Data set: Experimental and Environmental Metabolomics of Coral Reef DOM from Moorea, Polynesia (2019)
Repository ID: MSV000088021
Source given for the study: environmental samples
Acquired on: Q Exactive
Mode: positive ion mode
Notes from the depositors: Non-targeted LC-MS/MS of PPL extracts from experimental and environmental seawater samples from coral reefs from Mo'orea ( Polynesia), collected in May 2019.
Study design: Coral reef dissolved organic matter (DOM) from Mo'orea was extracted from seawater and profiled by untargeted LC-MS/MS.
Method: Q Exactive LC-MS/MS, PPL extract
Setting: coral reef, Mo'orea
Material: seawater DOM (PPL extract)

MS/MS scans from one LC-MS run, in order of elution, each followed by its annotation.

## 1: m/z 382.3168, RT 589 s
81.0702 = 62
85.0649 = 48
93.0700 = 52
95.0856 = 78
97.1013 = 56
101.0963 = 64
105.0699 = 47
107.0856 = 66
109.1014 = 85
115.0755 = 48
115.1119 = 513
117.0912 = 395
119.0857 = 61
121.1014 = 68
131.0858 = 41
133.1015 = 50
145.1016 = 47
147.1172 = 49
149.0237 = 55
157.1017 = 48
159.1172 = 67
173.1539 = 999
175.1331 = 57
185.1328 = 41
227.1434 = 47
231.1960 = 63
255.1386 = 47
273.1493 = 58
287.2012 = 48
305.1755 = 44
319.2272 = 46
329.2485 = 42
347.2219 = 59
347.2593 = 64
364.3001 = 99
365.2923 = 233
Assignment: Likely formula C19H40O6 ([M+NH4]+, ion C19H44NO6+). Class: Organooxygen compounds.
Assigned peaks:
185.1328: C14H17+
175.1331: C9H19O3+
173.1539: C10H21O2+
159.1172: C12H15+
157.1017: C12H13+
147.1172: C11H15+
145.1016: C11H13+
133.1015: C10H13+
131.0858: C10H11+
121.1014: C9H13+
119.0857: C9H11+
117.0912: C6H13O2+
115.1119: C7H15O+
115.0755: C6H11O2+
109.1014: C8H13+
107.0856: C8H11+
105.0699: C8H9+
101.0963: C6H13O+
97.1013: C7H13+
95.0856: C7H11+
93.0700: C7H9+
85.0649: C5H9O+
81.0702: C6H9+

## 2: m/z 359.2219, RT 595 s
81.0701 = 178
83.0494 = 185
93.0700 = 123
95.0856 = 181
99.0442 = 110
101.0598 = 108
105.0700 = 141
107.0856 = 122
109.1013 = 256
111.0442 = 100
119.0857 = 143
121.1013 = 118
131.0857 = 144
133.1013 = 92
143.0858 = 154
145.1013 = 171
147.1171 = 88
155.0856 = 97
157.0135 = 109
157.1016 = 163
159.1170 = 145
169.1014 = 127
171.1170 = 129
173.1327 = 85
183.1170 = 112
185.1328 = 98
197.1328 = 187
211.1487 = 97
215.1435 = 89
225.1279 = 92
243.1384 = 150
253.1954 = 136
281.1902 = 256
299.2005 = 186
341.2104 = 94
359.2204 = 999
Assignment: Ion formula C22H31O4+; adduct and structure open.
Assigned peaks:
359.2204: C22H31O4+ (precursor)
299.2005: C20H27O2+
281.1902: C20H25O+
253.1954: C19H25+
243.1384: C16H19O2+
225.1279: C16H17O+
215.1435: C15H19O+
211.1487: C16H19+
197.1328: C15H17+
185.1328: C14H17+
183.1170: C14H15+
173.1327: C13H17+
171.1170: C13H15+
169.1014: C13H13+
159.1170: C12H15+
157.1016: C12H13+
155.0856: C12H11+
147.1171: C11H15+
145.1013: C11H13+
143.0858: C11H11+
133.1013: C10H13+
131.0857: C10H11+
121.1013: C9H13+
119.0857: C9H11+
111.0442: C6H7O2+
109.1013: C8H13+
107.0856: C8H11+
105.0700: C8H9+
101.0598: C5H9O2+
99.0442: C5H7O2+
95.0856: C7H11+
93.0700: C7H9+
83.0494: C5H7O+
81.0701: C6H9+

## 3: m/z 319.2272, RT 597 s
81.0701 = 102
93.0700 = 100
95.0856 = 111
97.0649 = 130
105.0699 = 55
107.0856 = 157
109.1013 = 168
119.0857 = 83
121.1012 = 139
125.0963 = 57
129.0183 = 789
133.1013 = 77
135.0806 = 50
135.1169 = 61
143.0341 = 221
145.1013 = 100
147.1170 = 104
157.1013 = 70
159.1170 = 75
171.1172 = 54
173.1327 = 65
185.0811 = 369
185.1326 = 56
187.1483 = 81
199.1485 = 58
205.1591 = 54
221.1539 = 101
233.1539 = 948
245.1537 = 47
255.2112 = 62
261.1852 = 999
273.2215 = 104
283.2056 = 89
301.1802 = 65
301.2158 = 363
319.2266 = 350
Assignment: Ion formula C20H31O3+; adduct and structure open.
Assigned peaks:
319.2266: C20H31O3+ (precursor)
301.2158: C20H29O2+
283.2056: C20H27O+
273.2215: C19H29O+
261.1852: C17H25O2+
255.2112: C19H27+
245.1537: C16H21O2+
233.1539: C15H21O2+
221.1539: C14H21O2+
205.1591: C14H21O+
199.1485: C15H19+
187.1483: C14H19+
185.1326: C14H17+
173.1327: C13H17+
171.1172: C13H15+
159.1170: C12H15+
157.1013: C12H13+
147.1170: C11H15+
145.1013: C11H13+
135.1169: C10H15+
135.0806: C9H11O+
133.1013: C10H13+
125.0963: C8H13O+
121.1012: C9H13+
119.0857: C9H11+
109.1013: C8H13+
107.0856: C8H11+
105.0699: C8H9+
97.0649: C6H9O+
95.0856: C7H11+
93.0700: C7H9+
81.0701: C6H9+

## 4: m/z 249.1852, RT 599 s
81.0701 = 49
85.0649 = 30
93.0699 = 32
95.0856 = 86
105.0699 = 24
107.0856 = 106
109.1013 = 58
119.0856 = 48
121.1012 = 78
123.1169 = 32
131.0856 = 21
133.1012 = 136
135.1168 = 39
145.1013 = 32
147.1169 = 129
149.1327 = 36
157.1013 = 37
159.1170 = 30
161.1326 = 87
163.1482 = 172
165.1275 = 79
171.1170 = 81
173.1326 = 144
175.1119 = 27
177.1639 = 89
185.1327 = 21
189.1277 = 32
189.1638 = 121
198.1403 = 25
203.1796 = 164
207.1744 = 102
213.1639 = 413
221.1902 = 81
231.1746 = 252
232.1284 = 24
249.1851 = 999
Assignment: Ion formula C16H25O2+; adduct and structure open.
Assigned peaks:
249.1851: C16H25O2+ (precursor)
231.1746: C16H23O+
221.1902: C15H25O+
213.1639: C16H21+
207.1744: C14H23O+
203.1796: C15H23+
189.1638: C14H21+
189.1277: C13H17O+
185.1327: C14H17+
177.1639: C13H21+
175.1119: C12H15O+
173.1326: C13H17+
171.1170: C13H15+
165.1275: C11H17O+
163.1482: C12H19+
161.1326: C12H17+
159.1170: C12H15+
149.1327: C11H17+
147.1169: C11H15+
145.1013: C11H13+
135.1168: C10H15+
133.1012: C10H13+
131.0856: C10H11+
123.1169: C9H15+
121.1012: C9H13+
119.0856: C9H11+
109.1013: C8H13+
107.0856: C8H11+
105.0699: C8H9+
95.0856: C7H11+
93.0699: C7H9+
85.0649: C5H9O+
81.0701: C6H9+

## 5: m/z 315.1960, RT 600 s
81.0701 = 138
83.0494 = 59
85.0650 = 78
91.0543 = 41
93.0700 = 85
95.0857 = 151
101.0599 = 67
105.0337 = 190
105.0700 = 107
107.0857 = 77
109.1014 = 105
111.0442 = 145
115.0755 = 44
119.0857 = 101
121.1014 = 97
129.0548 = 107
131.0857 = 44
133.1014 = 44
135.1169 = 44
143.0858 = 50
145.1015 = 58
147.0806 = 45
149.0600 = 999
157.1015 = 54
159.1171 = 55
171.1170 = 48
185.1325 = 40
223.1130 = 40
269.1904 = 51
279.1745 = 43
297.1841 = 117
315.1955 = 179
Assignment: Ion formula C20H27O3+; adduct and structure open.
Assigned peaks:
315.1955: C20H27O3+ (precursor)
279.1745: C20H23O+
269.1904: C19H25O+
185.1325: C14H17+
171.1170: C13H15+
159.1171: C12H15+
157.1015: C12H13+
149.0600: C9H9O2+
147.0806: C10H11O+
145.1015: C11H13+
143.0858: C11H11+
135.1169: C10H15+
133.1014: C10H13+
131.0857: C10H11+
129.0548: C6H9O3+
121.1014: C9H13+
119.0857: C9H11+
115.0755: C6H11O2+
111.0442: C6H7O2+
109.1014: C8H13+
107.0857: C8H11+
105.0700: C8H9+
105.0337: C7H5O+
101.0599: C5H9O2+
95.0857: C7H11+
93.0700: C7H9+
91.0543: C7H7+
85.0650: C5H9O+
83.0494: C5H7O+
81.0701: C6H9+

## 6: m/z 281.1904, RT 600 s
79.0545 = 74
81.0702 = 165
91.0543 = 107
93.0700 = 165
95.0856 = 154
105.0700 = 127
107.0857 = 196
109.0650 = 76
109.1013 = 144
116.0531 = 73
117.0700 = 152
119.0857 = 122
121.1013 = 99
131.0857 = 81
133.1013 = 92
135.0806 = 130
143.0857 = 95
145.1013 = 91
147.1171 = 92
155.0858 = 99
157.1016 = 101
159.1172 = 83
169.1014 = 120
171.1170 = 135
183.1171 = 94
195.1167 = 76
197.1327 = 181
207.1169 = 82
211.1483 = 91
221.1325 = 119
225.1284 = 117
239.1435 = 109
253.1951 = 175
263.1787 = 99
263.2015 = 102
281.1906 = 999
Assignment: Ion formula C20H25O+; adduct and structure open.
Assigned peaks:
281.1906: C20H25O+ (precursor)
253.1951: C19H25+
239.1435: C17H19O+
225.1284: C16H17O+
221.1325: C17H17+
211.1483: C16H19+
207.1169: C16H15+
197.1327: C15H17+
195.1167: C15H15+
183.1171: C14H15+
171.1170: C13H15+
169.1014: C13H13+
159.1172: C12H15+
157.1016: C12H13+
155.0858: C12H11+
147.1171: C11H15+
145.1013: C11H13+
143.0857: C11H11+
135.0806: C9H11O+
133.1013: C10H13+
131.0857: C10H11+
121.1013: C9H13+
119.0857: C9H11+
117.0700: C9H9+
109.1013: C8H13+
109.0650: C7H9O+
107.0857: C8H11+
105.0700: C8H9+
95.0856: C7H11+
93.0700: C7H9+
91.0543: C7H7+
81.0702: C6H9+
79.0545: C6H7+

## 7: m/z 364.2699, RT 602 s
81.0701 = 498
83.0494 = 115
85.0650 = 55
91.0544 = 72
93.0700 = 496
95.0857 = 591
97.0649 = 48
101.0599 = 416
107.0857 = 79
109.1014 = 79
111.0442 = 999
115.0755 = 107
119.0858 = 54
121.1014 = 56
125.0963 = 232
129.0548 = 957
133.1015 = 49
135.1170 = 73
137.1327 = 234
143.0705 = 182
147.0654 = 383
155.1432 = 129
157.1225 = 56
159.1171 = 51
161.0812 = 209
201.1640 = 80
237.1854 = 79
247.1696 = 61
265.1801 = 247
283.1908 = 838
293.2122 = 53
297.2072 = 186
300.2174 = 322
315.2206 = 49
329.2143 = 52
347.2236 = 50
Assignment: Ion formula C18H38NO6+; adduct and structure open. Class: Fatty Acyls.
Assigned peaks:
300.2174: C16H30NO4+
297.2072: C17H29O4+
293.2122: C18H29O3+
283.1908: C16H27O4+
265.1801: C16H25O3+
247.1696: C16H23O2+
237.1854: C15H25O2+
201.1640: C15H21+
161.0812: C7H13O4+
159.1171: C12H15+
157.1225: C9H17O2+
155.1432: C10H19O+
147.0654: C6H11O4+
143.0705: C7H11O3+
137.1327: C10H17+
135.1170: C10H15+
133.1015: C10H13+
129.0548: C6H9O3+
125.0963: C8H13O+
121.1014: C9H13+
119.0858: C9H11+
115.0755: C6H11O2+
111.0442: C6H7O2+
109.1014: C8H13+
107.0857: C8H11+
101.0599: C5H9O2+
97.0649: C6H9O+
95.0857: C7H11+
93.0700: C7H9+
91.0544: C7H7+
85.0650: C5H9O+
83.0494: C5H7O+
81.0701: C6H9+

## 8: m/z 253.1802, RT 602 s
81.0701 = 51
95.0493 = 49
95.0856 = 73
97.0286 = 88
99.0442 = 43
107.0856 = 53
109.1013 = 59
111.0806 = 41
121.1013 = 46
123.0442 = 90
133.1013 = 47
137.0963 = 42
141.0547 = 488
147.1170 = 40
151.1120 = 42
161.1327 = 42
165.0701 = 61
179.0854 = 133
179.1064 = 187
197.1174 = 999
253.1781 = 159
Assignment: Likely formula C15H24O3 ([M+H]+, ion C15H25O3+).
Assigned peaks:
253.1781: C15H25O3+ (precursor)
197.1174: C11H17O3+
179.1064: C11H15O2+
161.1327: C12H17+
151.1120: C10H15O+
147.1170: C11H15+
141.0547: C7H9O3+
137.0963: C9H13O+
133.1013: C10H13+
123.0442: C7H7O2+
121.1013: C9H13+
111.0806: C7H11O+
109.1013: C8H13+
107.0856: C8H11+
99.0442: C5H7O2+
97.0286: C5H5O2+
95.0856: C7H11+
95.0493: C6H7O+
81.0701: C6H9+

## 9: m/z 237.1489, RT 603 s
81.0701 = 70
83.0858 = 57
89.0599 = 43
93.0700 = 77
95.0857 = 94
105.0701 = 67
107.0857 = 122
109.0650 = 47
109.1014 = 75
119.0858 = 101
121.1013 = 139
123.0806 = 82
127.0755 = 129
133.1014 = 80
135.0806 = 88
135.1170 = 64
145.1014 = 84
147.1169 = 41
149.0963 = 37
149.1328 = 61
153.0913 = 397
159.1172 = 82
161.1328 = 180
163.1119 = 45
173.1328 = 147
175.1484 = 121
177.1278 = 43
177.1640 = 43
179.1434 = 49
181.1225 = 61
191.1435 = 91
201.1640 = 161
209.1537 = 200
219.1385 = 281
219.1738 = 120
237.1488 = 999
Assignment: Likely formula C14H20O3 ([M+H]+, ion C14H21O3+).
Assigned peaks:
237.1488: C14H21O3+ (precursor)
219.1385: C14H19O2+
209.1537: C13H21O2+
191.1435: C13H19O+
181.1225: C11H17O2+
179.1434: C12H19O+
177.1278: C12H17O+
175.1484: C13H19+
173.1328: C13H17+
163.1119: C11H15O+
161.1328: C12H17+
159.1172: C12H15+
153.0913: C9H13O2+
149.1328: C11H17+
149.0963: C10H13O+
147.1169: C11H15+
145.1014: C11H13+
135.1170: C10H15+
135.0806: C9H11O+
133.1014: C10H13+
127.0755: C7H11O2+
123.0806: C8H11O+
121.1013: C9H13+
119.0858: C9H11+
109.1014: C8H13+
109.0650: C7H9O+
107.0857: C8H11+
105.0701: C8H9+
95.0857: C7H11+
93.0700: C7H9+
83.0858: C6H11+
81.0701: C6H9+

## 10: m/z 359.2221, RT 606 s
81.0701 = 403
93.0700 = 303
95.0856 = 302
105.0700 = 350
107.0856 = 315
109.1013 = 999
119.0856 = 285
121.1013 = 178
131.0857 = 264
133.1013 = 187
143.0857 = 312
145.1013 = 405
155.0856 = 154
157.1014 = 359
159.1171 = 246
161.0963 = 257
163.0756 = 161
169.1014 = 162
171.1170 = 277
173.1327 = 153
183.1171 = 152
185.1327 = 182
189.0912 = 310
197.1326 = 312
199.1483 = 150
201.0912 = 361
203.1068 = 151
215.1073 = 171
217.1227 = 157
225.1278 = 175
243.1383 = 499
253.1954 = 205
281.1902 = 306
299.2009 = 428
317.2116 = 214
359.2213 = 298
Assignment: Ion formula C22H31O4+; adduct and structure open.
Assigned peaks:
359.2213: C22H31O4+ (precursor)
317.2116: C20H29O3+
299.2009: C20H27O2+
281.1902: C20H25O+
253.1954: C19H25+
243.1383: C16H19O2+
225.1278: C16H17O+
217.1227: C14H17O2+
215.1073: C14H15O2+
203.1068: C13H15O2+
201.0912: C13H13O2+
199.1483: C15H19+
197.1326: C15H17+
189.0912: C12H13O2+
185.1327: C14H17+
183.1171: C14H15+
173.1327: C13H17+
171.1170: C13H15+
169.1014: C13H13+
163.0756: C10H11O2+
161.0963: C11H13O+
159.1171: C12H15+
157.1014: C12H13+
155.0856: C12H11+
145.1013: C11H13+
143.0857: C11H11+
133.1013: C10H13+
131.0857: C10H11+
121.1013: C9H13+
119.0856: C9H11+
109.1013: C8H13+
107.0856: C8H11+
105.0700: C8H9+
95.0856: C7H11+
93.0700: C7H9+
81.0701: C6H9+

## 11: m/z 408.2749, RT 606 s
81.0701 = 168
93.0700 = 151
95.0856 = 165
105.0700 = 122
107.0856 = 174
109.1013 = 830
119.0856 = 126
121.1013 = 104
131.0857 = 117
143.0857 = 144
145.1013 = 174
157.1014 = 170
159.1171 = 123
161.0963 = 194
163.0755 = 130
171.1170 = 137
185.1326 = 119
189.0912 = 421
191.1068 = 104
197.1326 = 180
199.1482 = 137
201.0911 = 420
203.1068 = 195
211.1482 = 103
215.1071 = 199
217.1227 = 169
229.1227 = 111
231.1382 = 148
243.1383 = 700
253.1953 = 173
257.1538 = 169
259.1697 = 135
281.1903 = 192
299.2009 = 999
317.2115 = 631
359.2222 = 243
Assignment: Likely formula C23H34O5 ([M+NH4]+, ion C23H38NO5+).
Assigned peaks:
359.2222: C22H31O4+
317.2115: C20H29O3+
299.2009: C20H27O2+
281.1903: C20H25O+
259.1697: C17H23O2+
231.1382: C15H19O2+
217.1227: C14H17O2+
215.1071: C14H15O2+
211.1482: C16H19+
203.1068: C13H15O2+
201.0911: C13H13O2+
199.1482: C15H19+
197.1326: C15H17+
191.1068: C12H15O2+
189.0912: C12H13O2+
185.1326: C14H17+
171.1170: C13H15+
163.0755: C10H11O2+
161.0963: C11H13O+
159.1171: C12H15+
157.1014: C12H13+
145.1013: C11H13+
143.0857: C11H11+
131.0857: C10H11+
121.1013: C9H13+
119.0856: C9H11+
109.1013: C8H13+
107.0856: C8H11+
105.0700: C8H9+
95.0856: C7H11+
93.0700: C7H9+
81.0701: C6H9+

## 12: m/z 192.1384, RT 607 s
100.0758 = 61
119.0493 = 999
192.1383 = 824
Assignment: Ion formula C12H18NO+; adduct and structure open. Class: Benzene and substituted derivatives.
Assigned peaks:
192.1383: C12H18NO+ (precursor)
119.0493: C8H7O+
100.0758: C5H10NO+

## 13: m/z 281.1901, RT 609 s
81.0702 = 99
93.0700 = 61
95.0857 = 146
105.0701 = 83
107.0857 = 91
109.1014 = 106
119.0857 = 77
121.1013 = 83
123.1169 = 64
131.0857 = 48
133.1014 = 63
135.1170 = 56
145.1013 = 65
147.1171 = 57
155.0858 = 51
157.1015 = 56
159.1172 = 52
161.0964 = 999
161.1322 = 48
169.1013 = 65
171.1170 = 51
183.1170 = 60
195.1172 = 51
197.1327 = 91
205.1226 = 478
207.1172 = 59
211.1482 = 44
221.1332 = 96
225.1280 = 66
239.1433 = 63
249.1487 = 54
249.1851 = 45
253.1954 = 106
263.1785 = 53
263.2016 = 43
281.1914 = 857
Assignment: Ion formula C20H25O+; adduct and structure open.
Assigned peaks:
281.1914: C20H25O+ (precursor)
253.1954: C19H25+
239.1433: C17H19O+
225.1280: C16H17O+
221.1332: C17H17+
211.1482: C16H19+
207.1172: C16H15+
197.1327: C15H17+
195.1172: C15H15+
183.1170: C14H15+
171.1170: C13H15+
169.1013: C13H13+
161.1322: C12H17+
161.0964: C11H13O+
159.1172: C12H15+
157.1015: C12H13+
155.0858: C12H11+
147.1171: C11H15+
145.1013: C11H13+
135.1170: C10H15+
133.1014: C10H13+
131.0857: C10H11+
123.1169: C9H15+
121.1013: C9H13+
119.0857: C9H11+
109.1014: C8H13+
107.0857: C8H11+
105.0701: C8H9+
95.0857: C7H11+
93.0700: C7H9+
81.0702: C6H9+

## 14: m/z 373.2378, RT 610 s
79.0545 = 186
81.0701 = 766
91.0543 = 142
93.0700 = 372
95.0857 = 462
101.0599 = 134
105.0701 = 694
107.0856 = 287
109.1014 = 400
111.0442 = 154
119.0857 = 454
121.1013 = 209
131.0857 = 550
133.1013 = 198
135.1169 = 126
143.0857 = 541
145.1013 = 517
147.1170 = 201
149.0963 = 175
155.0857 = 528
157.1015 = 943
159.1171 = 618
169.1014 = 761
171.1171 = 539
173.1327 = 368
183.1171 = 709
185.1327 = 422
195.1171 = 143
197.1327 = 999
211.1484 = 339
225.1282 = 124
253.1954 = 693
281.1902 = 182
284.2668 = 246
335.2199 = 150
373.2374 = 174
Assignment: Ion formula C23H33O4+; adduct and structure open.
Assigned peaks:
373.2374: C23H33O4+ (precursor)
281.1902: C20H25O+
253.1954: C19H25+
225.1282: C16H17O+
211.1484: C16H19+
197.1327: C15H17+
195.1171: C15H15+
185.1327: C14H17+
183.1171: C14H15+
173.1327: C13H17+
171.1171: C13H15+
169.1014: C13H13+
159.1171: C12H15+
157.1015: C12H13+
155.0857: C12H11+
149.0963: C10H13O+
147.1170: C11H15+
145.1013: C11H13+
143.0857: C11H11+
135.1169: C10H15+
133.1013: C10H13+
131.0857: C10H11+
121.1013: C9H13+
119.0857: C9H11+
111.0442: C6H7O2+
109.1014: C8H13+
107.0856: C8H11+
105.0701: C8H9+
101.0599: C5H9O2+
95.0857: C7H11+
93.0700: C7H9+
91.0543: C7H7+
81.0701: C6H9+
79.0545: C6H7+

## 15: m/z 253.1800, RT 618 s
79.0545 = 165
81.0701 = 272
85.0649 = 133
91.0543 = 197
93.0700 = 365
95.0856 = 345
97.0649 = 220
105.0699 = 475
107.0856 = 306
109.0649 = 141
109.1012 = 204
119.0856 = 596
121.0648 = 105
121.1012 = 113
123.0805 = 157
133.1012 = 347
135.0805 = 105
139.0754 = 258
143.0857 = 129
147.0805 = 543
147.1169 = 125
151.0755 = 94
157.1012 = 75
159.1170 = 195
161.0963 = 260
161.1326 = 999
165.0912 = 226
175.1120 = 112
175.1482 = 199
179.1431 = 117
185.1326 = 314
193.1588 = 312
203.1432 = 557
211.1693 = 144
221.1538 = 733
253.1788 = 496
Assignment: Ion formula C15H25O3+; adduct and structure open.
Assigned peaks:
253.1788: C15H25O3+ (precursor)
221.1538: C14H21O2+
211.1693: C13H23O2+
203.1432: C14H19O+
193.1588: C13H21O+
185.1326: C14H17+
179.1431: C12H19O+
175.1482: C13H19+
175.1120: C12H15O+
165.0912: C10H13O2+
161.1326: C12H17+
159.1170: C12H15+
157.1012: C12H13+
151.0755: C9H11O2+
147.1169: C11H15+
139.0754: C8H11O2+
135.0805: C9H11O+
133.1012: C10H13+
123.0805: C8H11O+
121.1012: C9H13+
121.0648: C8H9O+
119.0856: C9H11+
109.1012: C8H13+
109.0649: C7H9O+
107.0856: C8H11+
105.0699: C8H9+
97.0649: C6H9O+
95.0856: C7H11+
93.0700: C7H9+
91.0543: C7H7+
85.0649: C5H9O+
81.0701: C6H9+
79.0545: C6H7+

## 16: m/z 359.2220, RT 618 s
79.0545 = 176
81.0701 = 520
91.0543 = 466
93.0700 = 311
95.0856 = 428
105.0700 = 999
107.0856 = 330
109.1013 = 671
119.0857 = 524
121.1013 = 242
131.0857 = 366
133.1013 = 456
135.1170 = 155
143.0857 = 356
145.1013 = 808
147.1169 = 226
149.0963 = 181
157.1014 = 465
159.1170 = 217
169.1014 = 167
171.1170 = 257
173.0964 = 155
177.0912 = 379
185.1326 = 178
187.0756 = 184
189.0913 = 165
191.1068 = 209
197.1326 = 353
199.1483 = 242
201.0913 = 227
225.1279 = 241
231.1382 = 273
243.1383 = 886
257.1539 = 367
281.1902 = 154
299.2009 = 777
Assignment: Ion formula C22H31O4+; adduct and structure open.
Assigned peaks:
299.2009: C20H27O2+
281.1902: C20H25O+
257.1539: C17H21O2+
243.1383: C16H19O2+
231.1382: C15H19O2+
225.1279: C16H17O+
201.0913: C13H13O2+
199.1483: C15H19+
197.1326: C15H17+
191.1068: C12H15O2+
189.0913: C12H13O2+
187.0756: C12H11O2+
185.1326: C14H17+
177.0912: C11H13O2+
173.0964: C12H13O+
171.1170: C13H15+
169.1014: C13H13+
159.1170: C12H15+
157.1014: C12H13+
149.0963: C10H13O+
147.1169: C11H15+
145.1013: C11H13+
143.0857: C11H11+
135.1170: C10H15+
133.1013: C10H13+
131.0857: C10H11+
121.1013: C9H13+
119.0857: C9H11+
109.1013: C8H13+
107.0856: C8H11+
105.0700: C8H9+
95.0856: C7H11+
93.0700: C7H9+
91.0543: C7H7+
81.0701: C6H9+
79.0545: C6H7+

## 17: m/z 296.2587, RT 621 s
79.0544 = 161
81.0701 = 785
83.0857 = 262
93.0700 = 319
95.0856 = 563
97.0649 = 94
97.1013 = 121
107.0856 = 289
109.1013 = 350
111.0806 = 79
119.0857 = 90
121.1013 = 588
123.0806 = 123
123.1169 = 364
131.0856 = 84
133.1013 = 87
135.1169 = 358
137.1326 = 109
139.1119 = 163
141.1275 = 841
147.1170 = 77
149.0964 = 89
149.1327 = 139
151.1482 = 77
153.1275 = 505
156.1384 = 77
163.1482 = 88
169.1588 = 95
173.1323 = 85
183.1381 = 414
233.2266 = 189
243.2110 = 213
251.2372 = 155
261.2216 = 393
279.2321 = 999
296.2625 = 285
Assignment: Ion formula C18H34NO2+; adduct and structure open.
Assigned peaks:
279.2321: C18H31O2+
261.2216: C18H29O+
251.2372: C17H31O+
243.2110: C18H27+
233.2266: C17H29+
183.1381: C11H19O2+
169.1588: C11H21O+
163.1482: C12H19+
156.1384: C9H18NO+
153.1275: C10H17O+
151.1482: C11H19+
149.1327: C11H17+
149.0964: C10H13O+
147.1170: C11H15+
141.1275: C9H17O+
139.1119: C9H15O+
137.1326: C10H17+
135.1169: C10H15+
133.1013: C10H13+
131.0856: C10H11+
123.1169: C9H15+
123.0806: C8H11O+
121.1013: C9H13+
119.0857: C9H11+
111.0806: C7H11O+
109.1013: C8H13+
107.0856: C8H11+
97.1013: C7H13+
97.0649: C6H9O+
95.0856: C7H11+
93.0700: C7H9+
83.0857: C6H11+
81.0701: C6H9+
79.0544: C6H7+

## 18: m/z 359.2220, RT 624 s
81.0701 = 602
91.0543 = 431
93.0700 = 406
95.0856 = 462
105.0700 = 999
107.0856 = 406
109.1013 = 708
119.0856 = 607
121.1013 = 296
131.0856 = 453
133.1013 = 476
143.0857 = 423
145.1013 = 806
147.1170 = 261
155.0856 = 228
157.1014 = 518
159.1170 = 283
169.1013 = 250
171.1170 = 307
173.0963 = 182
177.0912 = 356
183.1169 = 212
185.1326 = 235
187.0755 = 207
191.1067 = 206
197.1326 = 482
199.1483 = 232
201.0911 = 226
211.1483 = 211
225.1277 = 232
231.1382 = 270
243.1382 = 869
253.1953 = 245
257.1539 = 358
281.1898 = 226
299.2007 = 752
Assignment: Ion formula C22H31O4+; adduct and structure open.
Assigned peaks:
299.2007: C20H27O2+
281.1898: C20H25O+
257.1539: C17H21O2+
253.1953: C19H25+
243.1382: C16H19O2+
231.1382: C15H19O2+
225.1277: C16H17O+
211.1483: C16H19+
201.0911: C13H13O2+
199.1483: C15H19+
197.1326: C15H17+
191.1067: C12H15O2+
187.0755: C12H11O2+
185.1326: C14H17+
183.1169: C14H15+
177.0912: C11H13O2+
173.0963: C12H13O+
171.1170: C13H15+
169.1013: C13H13+
159.1170: C12H15+
157.1014: C12H13+
155.0856: C12H11+
147.1170: C11H15+
145.1013: C11H13+
143.0857: C11H11+
133.1013: C10H13+
131.0856: C10H11+
121.1013: C9H13+
119.0856: C9H11+
109.1013: C8H13+
107.0856: C8H11+
105.0700: C8H9+
95.0856: C7H11+
93.0700: C7H9+
91.0543: C7H7+
81.0701: C6H9+
